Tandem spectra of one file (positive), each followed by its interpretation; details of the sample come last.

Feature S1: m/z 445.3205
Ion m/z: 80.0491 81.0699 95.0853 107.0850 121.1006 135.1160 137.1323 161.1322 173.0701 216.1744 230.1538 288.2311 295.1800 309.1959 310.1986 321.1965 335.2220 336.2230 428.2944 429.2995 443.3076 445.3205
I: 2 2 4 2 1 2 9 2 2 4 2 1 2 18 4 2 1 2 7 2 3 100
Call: C30H41N2O+; most likely C30H40N2O as [M+H]+. No structure assigned. RT 758 s.
Assigned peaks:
- m/z 80.0491 C5H6N+
- m/z 81.0699 C6H9+
- m/z 95.0853 C7H11+
- m/z 107.0850 C8H11+
- m/z 137.1323 C10H17+
- m/z 161.1322 C12H17+
- m/z 173.0701 C10H9N2O+
- m/z 216.1744 C15H22N+
- m/z 230.1538 C15H20NO+
- m/z 288.2311 C19H30NO+ (C11H11N lost)
- m/z 295.1800 C19H23N2O+ (C11H18 lost)
- m/z 309.1959 C20H25N2O+ (C10H16 lost)
- m/z 321.1965 C21H25N2O+ (C9H16 lost)
- m/z 428.2944 C30H38NO+ (NH3 lost)
- m/z 445.3205 precursor

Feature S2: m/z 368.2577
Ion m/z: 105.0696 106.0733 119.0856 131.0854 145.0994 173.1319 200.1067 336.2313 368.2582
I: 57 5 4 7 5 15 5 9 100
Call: The ion is C24H34NO2+. RT 755 s.
Assigned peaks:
- m/z 105.0696 C8H9+
- m/z 119.0856 C9H11+
- m/z 131.0854 C10H11+
- m/z 173.1319 C13H17+ (C11H17NO2 lost)
- m/z 200.1067 C13H14NO+ (C11H20O lost)
- m/z 336.2313 C23H30NO+ (CH4O lost)
- m/z 368.2582 precursor

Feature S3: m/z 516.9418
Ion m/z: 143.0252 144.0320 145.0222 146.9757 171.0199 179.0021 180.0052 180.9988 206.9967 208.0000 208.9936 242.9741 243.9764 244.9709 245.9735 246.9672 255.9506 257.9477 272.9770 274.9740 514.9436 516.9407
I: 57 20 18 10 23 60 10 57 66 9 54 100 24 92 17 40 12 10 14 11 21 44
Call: No annotation. RT 772 s.

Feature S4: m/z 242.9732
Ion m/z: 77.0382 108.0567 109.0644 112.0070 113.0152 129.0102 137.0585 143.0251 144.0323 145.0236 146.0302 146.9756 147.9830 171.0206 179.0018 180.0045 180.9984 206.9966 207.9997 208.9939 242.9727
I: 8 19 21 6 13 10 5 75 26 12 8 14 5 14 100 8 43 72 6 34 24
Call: C8H10Cl3O2+; most likely C8H9Cl3O2 as [M+H]+. No structure assigned. RT 770 s.
Assigned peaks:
- m/z 77.0382 C6H5+ (C2H5Cl3O2 lost)
- m/z 108.0567 C7H8O+•
- m/z 109.0644 C7H9O+ (CHCl3O lost)
- m/z 113.0152 C6H6Cl+ (C2H4Cl2O2 lost)
- m/z 129.0102 C6H6ClO+ (C2H4Cl2O lost)
- m/z 143.0251 C7H8ClO+ (CH2Cl2O lost)
- m/z 146.9756 C6H5Cl2+ (C2H5ClO2 lost)
- m/z 179.0018 C7H9Cl2O+ (CHClO lost)
- m/z 206.9966 C8H9Cl2O2+ (HCl lost)
- m/z 242.9727 precursor

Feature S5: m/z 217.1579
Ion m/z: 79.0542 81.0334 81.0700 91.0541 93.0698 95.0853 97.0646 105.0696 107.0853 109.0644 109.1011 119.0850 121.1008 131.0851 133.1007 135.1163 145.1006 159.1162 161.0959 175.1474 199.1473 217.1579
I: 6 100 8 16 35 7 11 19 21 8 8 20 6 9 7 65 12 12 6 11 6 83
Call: The ion is C15H21O+. RT 765 s.
Assigned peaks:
- m/z 79.0542 C6H7+ (C9H14O lost)
- m/z 81.0334 C5H5O+ (C10H16 lost)
- m/z 81.0700 C6H9+ (C9H12O lost)
- m/z 91.0541 C7H7+ (C8H14O lost)
- m/z 93.0698 C7H9+ (C8H12O lost)
- m/z 95.0853 C7H11+ (C8H10O lost)
- m/z 97.0646 C6H9O+ (C9H12 lost)
- m/z 105.0696 C8H9+ (C7H12O lost)
- m/z 107.0853 C8H11+ (C7H10O lost)
- m/z 109.0644 C7H9O+ (C8H12 lost)
- m/z 109.1011 C8H13+ (C7H8O lost)
- m/z 119.0850 C9H11+ (C6H10O lost)
- m/z 131.0851 C10H11+ (C5H10O lost)
- m/z 133.1007 C10H13+ (C5H8O lost)
- m/z 145.1006 C11H13+ (C4H8O lost)
- m/z 159.1162 C12H15+ (C3H6O lost)
- m/z 161.0959 C11H13O+ (C4H8 lost)
- m/z 175.1474 C13H19+ (C2H2O lost)
- m/z 199.1473 C15H19+ (H2O lost)
- m/z 217.1579 precursor

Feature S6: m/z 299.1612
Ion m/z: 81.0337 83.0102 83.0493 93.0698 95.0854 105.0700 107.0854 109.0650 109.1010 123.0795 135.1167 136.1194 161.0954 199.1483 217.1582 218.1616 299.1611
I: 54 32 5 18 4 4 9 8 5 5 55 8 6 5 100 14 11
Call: C17H24NaO3+; most likely C17H24O3 as [M+Na]+. No structure assigned. RT 738 s.
Assigned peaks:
- m/z 81.0337 C5H5O+
- m/z 83.0102 C2H4NaO2+
- m/z 83.0493 C5H7O+
- m/z 93.0698 C7H9+
- m/z 95.0854 C7H11+
- m/z 105.0700 C8H9+ (C9H15NaO3 lost)
- m/z 107.0854 C8H11+ (C9H13NaO3 lost)
- m/z 109.0650 C7H9O+ (C10H15NaO2 lost)
- m/z 109.1010 C8H13+ (C9H11NaO3 lost)
- m/z 123.0795 C8H11O+ (C9H13NaO2 lost)
- m/z 161.0954 C11H13O+ (C6H11NaO2 lost)
- m/z 199.1483 C15H19+ (C2H5NaO3 lost)
- m/z 217.1582 C15H21O+ (C2H3NaO2 lost)
- m/z 299.1611 precursor

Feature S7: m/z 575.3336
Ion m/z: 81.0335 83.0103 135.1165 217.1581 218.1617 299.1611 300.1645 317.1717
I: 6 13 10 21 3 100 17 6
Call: The ion is C34H48NaO6+. RT 738 s.
Assigned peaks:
- m/z 81.0335 C5H5O+
- m/z 83.0103 C2H4NaO2+
- m/z 217.1581 C15H21O+
- m/z 299.1611 C17H24NaO3+
- m/z 317.1717 C17H26NaO4+

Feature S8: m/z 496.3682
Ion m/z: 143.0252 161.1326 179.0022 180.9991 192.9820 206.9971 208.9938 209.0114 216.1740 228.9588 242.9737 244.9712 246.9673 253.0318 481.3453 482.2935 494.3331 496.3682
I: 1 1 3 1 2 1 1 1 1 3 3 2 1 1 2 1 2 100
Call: No annotation. RT 745 s.

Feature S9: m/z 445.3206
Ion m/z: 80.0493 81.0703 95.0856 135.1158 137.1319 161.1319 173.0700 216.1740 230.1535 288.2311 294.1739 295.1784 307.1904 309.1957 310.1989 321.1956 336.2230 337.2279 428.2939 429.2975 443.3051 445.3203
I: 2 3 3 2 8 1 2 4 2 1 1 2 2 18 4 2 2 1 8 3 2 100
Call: The ion is C30H41N2O+. RT 762 s.
Assigned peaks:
- m/z 80.0493 C5H6N+
- m/z 81.0703 C6H9+
- m/z 95.0856 C7H11+
- m/z 137.1319 C10H17+
- m/z 161.1319 C12H17+
- m/z 173.0700 C10H9N2O+
- m/z 216.1740 C15H22N+
- m/z 230.1535 C15H20NO+
- m/z 288.2311 C19H30NO+ (C11H11N lost)
- m/z 309.1957 C20H25N2O+ (C10H16 lost)
- m/z 321.1956 C21H25N2O+ (C9H16 lost)
- m/z 337.2279 C22H29N2O+ (C8H12 lost)
- m/z 428.2939 C30H38NO+ (NH3 lost)
- m/z 445.3203 precursor

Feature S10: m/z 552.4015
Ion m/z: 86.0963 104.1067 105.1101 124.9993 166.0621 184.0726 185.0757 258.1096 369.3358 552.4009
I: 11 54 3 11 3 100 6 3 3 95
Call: LPC 20:0, C28H58NO7P, [M+H]+; lysophosphatidylcholine by its class-specific fragments. RT 741 s.
Assigned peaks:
- m/z 86.0963 C5H12N+
- m/z 104.1067 C5H14NO+
- m/z 124.9993 C2H6O4P+
- m/z 184.0726 C5H15NO4P+
- m/z 552.4009 precursor

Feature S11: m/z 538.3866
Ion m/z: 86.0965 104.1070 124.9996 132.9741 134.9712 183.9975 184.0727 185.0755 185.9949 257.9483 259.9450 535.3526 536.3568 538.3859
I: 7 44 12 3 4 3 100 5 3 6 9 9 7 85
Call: Lipid: LPC 19:0 (C27H56NO7P, [M+H]+). RT 746 s.
Assigned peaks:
- m/z 86.0965 C5H12N+
- m/z 104.1070 C5H14NO+
- m/z 124.9996 C2H6O4P+
- m/z 184.0727 C5H15NO4P+
- m/z 538.3859 precursor

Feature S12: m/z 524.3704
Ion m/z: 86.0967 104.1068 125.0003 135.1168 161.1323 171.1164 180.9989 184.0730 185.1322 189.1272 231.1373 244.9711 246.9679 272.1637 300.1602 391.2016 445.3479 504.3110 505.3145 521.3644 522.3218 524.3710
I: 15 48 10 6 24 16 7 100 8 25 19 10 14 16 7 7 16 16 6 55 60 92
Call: lysophosphatidylcholine; LPC 18:0; C26H54NO7P; [M+H]+. RT 735 s.
Assigned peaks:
- m/z 86.0967 C5H12N+
- m/z 104.1068 C5H14NO+
- m/z 125.0003 C2H6O4P+
- m/z 161.1323 C12H17+
- m/z 171.1164 C13H15+
- m/z 184.0730 C5H15NO4P+
- m/z 185.1322 C14H17+
- m/z 189.1272 C13H17O+
- m/z 231.1373 C15H19O2+
- m/z 272.1637 C17H22NO2+
- m/z 524.3710 precursor

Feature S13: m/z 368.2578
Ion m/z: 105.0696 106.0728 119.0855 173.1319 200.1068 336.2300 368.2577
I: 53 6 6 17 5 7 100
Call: The ion is C24H34NO2+. RT 757 s.
Assigned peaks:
- m/z 105.0696 C8H9+
- m/z 119.0855 C9H11+
- m/z 173.1319 C13H17+ (C11H17NO2 lost)
- m/z 200.1068 C13H14NO+ (C11H20O lost)
- m/z 368.2577 precursor

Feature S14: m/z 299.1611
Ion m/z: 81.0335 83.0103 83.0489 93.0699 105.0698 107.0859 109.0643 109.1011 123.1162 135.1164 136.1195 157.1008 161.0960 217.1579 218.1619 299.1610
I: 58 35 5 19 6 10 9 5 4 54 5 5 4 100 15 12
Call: C17H24NaO3+; most likely C17H24O3 as [M+Na]+. No structure assigned. RT 737 s.
Assigned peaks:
- m/z 81.0335 C5H5O+
- m/z 83.0103 C2H4NaO2+
- m/z 83.0489 C5H7O+
- m/z 93.0699 C7H9+
- m/z 105.0698 C8H9+ (C9H15NaO3 lost)
- m/z 107.0859 C8H11+ (C9H13NaO3 lost)
- m/z 109.0643 C7H9O+ (C10H15NaO2 lost)
- m/z 109.1011 C8H13+ (C9H11NaO3 lost)
- m/z 123.1162 C9H15+ (C8H9NaO3 lost)
- m/z 157.1008 C12H13+ (C5H11NaO3 lost)
- m/z 161.0960 C11H13O+ (C6H11NaO2 lost)
- m/z 217.1579 C15H21O+ (C2H3NaO2 lost)
- m/z 299.1610 precursor

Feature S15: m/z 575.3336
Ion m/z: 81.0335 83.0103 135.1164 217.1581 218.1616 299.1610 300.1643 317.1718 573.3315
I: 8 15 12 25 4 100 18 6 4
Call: The ion is C34H48NaO6+. RT 739 s.
Assigned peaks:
- m/z 81.0335 C5H5O+
- m/z 83.0103 C2H4NaO2+
- m/z 217.1581 C15H21O+
- m/z 299.1610 C17H24NaO3+
- m/z 317.1718 C17H26NaO4+

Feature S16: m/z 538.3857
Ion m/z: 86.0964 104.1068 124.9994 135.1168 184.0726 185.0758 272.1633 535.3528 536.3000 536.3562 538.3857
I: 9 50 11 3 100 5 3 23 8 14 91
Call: Level 3: LPC 19:0 | C27H56NO7P | [M+H]+. RT 764 s.
Assigned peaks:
- m/z 86.0964 C5H12N+
- m/z 104.1068 C5H14NO+
- m/z 124.9994 C2H6O4P+
- m/z 184.0726 C5H15NO4P+
- m/z 538.3857 precursor

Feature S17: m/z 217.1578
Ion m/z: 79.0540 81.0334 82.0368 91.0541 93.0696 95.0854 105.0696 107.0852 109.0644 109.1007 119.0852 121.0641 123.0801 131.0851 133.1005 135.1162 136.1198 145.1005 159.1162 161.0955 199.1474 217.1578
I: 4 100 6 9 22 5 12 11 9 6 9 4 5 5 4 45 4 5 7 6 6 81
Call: The ion is C15H21O+. RT 762 s.
Assigned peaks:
- m/z 79.0540 C6H7+ (C9H14O lost)
- m/z 81.0334 C5H5O+ (C10H16 lost)
- m/z 91.0541 C7H7+ (C8H14O lost)
- m/z 93.0696 C7H9+ (C8H12O lost)
- m/z 95.0854 C7H11+ (C8H10O lost)
- m/z 105.0696 C8H9+ (C7H12O lost)
- m/z 107.0852 C8H11+ (C7H10O lost)
- m/z 109.0644 C7H9O+ (C8H12 lost)
- m/z 109.1007 C8H13+ (C7H8O lost)
- m/z 119.0852 C9H11+ (C6H10O lost)
- m/z 121.0641 C8H9O+ (C7H12 lost)
- m/z 123.0801 C8H11O+ (C7H10 lost)
- m/z 131.0851 C10H11+ (C5H10O lost)
- m/z 133.1005 C10H13+ (C5H8O lost)
- m/z 145.1005 C11H13+ (C4H8O lost)
- m/z 159.1162 C12H15+ (C3H6O lost)
- m/z 161.0955 C11H13O+ (C4H8 lost)
- m/z 199.1474 C15H19+ (H2O lost)
- m/z 217.1578 precursor

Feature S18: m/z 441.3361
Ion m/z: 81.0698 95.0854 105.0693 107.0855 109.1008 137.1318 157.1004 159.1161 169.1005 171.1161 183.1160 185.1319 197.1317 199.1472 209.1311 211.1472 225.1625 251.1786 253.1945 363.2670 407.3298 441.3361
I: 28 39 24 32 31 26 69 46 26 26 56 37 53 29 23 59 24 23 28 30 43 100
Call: The ion is C29H45O3+. Likely class: Steroids and steroid derivatives. RT 756 s.
Assigned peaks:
- m/z 81.0698 C6H9+
- m/z 95.0854 C7H11+
- m/z 105.0693 C8H9+
- m/z 107.0855 C8H11+
- m/z 109.1008 C8H13+
- m/z 137.1318 C10H17+
- m/z 157.1004 C12H13+
- m/z 159.1161 C12H15+
- m/z 169.1005 C13H13+
- m/z 171.1161 C13H15+
- m/z 183.1160 C14H15+
- m/z 185.1319 C14H17+
- m/z 197.1317 C15H17+
- m/z 199.1472 C15H19+
- m/z 211.1472 C16H19+
- m/z 251.1786 C19H23+ (C10H22O3 lost)
- m/z 253.1945 C19H25+ (C10H20O3 lost)
- m/z 363.2670 C26H35O+ (C3H10O2 lost)
- m/z 441.3361 precursor

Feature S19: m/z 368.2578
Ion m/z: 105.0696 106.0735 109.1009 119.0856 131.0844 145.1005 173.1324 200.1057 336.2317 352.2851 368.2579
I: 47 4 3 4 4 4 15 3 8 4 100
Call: The ion is C24H34NO2+. RT 752 s.
Assigned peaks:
- m/z 105.0696 C8H9+
- m/z 109.1009 C8H13+
- m/z 119.0856 C9H11+
- m/z 145.1005 C11H13+
- m/z 173.1324 C13H17+ (C11H17NO2 lost)
- m/z 336.2317 C23H30NO+ (CH4O lost)
- m/z 368.2579 precursor

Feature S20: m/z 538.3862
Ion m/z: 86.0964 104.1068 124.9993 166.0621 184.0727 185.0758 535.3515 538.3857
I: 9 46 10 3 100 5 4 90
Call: lysophosphatidylcholine; LPC 19:0; C27H56NO7P; [M+H]+. RT 750 s.
Assigned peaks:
- m/z 86.0964 C5H12N+
- m/z 104.1068 C5H14NO+
- m/z 124.9993 C2H6O4P+
- m/z 184.0727 C5H15NO4P+
- m/z 538.3857 precursor

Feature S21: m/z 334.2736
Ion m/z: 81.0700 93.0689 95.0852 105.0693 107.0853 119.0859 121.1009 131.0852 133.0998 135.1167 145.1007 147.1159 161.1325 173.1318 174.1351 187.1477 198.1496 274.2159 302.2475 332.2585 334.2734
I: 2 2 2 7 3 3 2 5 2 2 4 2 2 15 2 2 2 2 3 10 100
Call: The ion is C21H36NO2+. RT 760 s.
Assigned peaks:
- m/z 81.0700 C6H9+
- m/z 93.0689 C7H9+
- m/z 95.0852 C7H11+
- m/z 105.0693 C8H9+
- m/z 107.0853 C8H11+
- m/z 119.0859 C9H11+
- m/z 131.0852 C10H11+
- m/z 145.1007 C11H13+ (C10H23NO2 lost)
- m/z 147.1159 C11H15+ (C10H21NO2 lost)
- m/z 161.1325 C12H17+ (C9H19NO2 lost)
- m/z 173.1318 C13H17+ (C8H19NO2 lost)
- m/z 187.1477 C14H19+ (C7H17NO2 lost)
- m/z 198.1496 C11H20NO2+ (C10H16 lost)
- m/z 274.2159 C18H28NO+ (C3H8O lost)
- m/z 302.2475 C20H32NO+ (CH4O lost)
- m/z 334.2734 precursor

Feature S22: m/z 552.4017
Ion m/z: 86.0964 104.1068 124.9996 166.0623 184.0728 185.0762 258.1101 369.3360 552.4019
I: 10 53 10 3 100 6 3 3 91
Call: lysophosphatidylcholine; LPC 20:0; C28H58NO7P; [M+H]+. RT 744 s.
Assigned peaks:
- m/z 86.0964 C5H12N+
- m/z 104.1068 C5H14NO+
- m/z 124.9996 C2H6O4P+
- m/z 184.0728 C5H15NO4P+
- m/z 552.4019 precursor

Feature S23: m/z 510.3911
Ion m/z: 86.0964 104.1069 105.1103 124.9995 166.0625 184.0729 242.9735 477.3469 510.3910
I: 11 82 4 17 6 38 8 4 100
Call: Lipid LPC O-18:0 (C26H56NO6P, [M+H]+), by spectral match. Branching and the place of the chain on the backbone are not determined. Class: ether lysophosphatidylcholine. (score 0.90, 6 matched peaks). RT 740 s.
Assigned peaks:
- m/z 86.0964 C5H12N+
- m/z 104.1069 C5H14NO+
- m/z 124.9995 C2H6O4P+
- m/z 166.0625 C5H13NO3P+
- m/z 184.0729 C5H15NO4P+
- m/z 510.3910 precursor

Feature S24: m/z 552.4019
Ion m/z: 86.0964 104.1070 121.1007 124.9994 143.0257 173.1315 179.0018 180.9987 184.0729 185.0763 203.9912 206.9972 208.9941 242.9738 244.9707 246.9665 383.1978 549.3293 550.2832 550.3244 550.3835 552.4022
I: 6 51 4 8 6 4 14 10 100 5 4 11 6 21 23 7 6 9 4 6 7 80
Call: LPC 20:0, C28H58NO7P, [M+H]+; lysophosphatidylcholine by its class-specific fragments. The spectrum gives chain length, not branching or attachment site. RT 750 s.
Assigned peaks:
- m/z 86.0964 C5H12N+
- m/z 104.1070 C5H14NO+
- m/z 124.9994 C2H6O4P+
- m/z 173.1315 C13H17+
- m/z 184.0729 C5H15NO4P+
- m/z 552.4022 precursor

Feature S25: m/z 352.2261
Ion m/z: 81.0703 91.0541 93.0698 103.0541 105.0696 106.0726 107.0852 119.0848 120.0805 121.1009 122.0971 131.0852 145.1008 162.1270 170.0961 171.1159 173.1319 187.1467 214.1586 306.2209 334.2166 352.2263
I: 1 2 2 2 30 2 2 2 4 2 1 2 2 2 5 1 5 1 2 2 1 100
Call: C23H30NO2+; most likely C23H29NO2 as [M+H]+. No structure assigned. RT 736 s.
Assigned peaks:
- m/z 91.0541 C7H7+
- m/z 93.0698 C7H9+
- m/z 103.0541 C8H7+
- m/z 105.0696 C8H9+
- m/z 107.0852 C8H11+
- m/z 119.0848 C9H11+
- m/z 120.0805 C8H10N+
- m/z 131.0852 C10H11+
- m/z 145.1008 C11H13+
- m/z 162.1270 C11H16N+ (C12H14O2 lost)
- m/z 170.0961 C12H12N+ (C11H18O2 lost)
- m/z 173.1319 C13H17+ (C10H13NO2 lost)
- m/z 214.1586 C15H20N+ (C8H10O2 lost)
- m/z 306.2209 C22H28N+ (CH2O2 lost)
- m/z 352.2263 precursor

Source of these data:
Species: Dysidea (sponge)
Extract: dichloromethane-methanol (1:1)
Method: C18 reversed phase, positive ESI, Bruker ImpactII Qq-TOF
Material: frozen sponge tissue
Setting: Solomon Islands
Project: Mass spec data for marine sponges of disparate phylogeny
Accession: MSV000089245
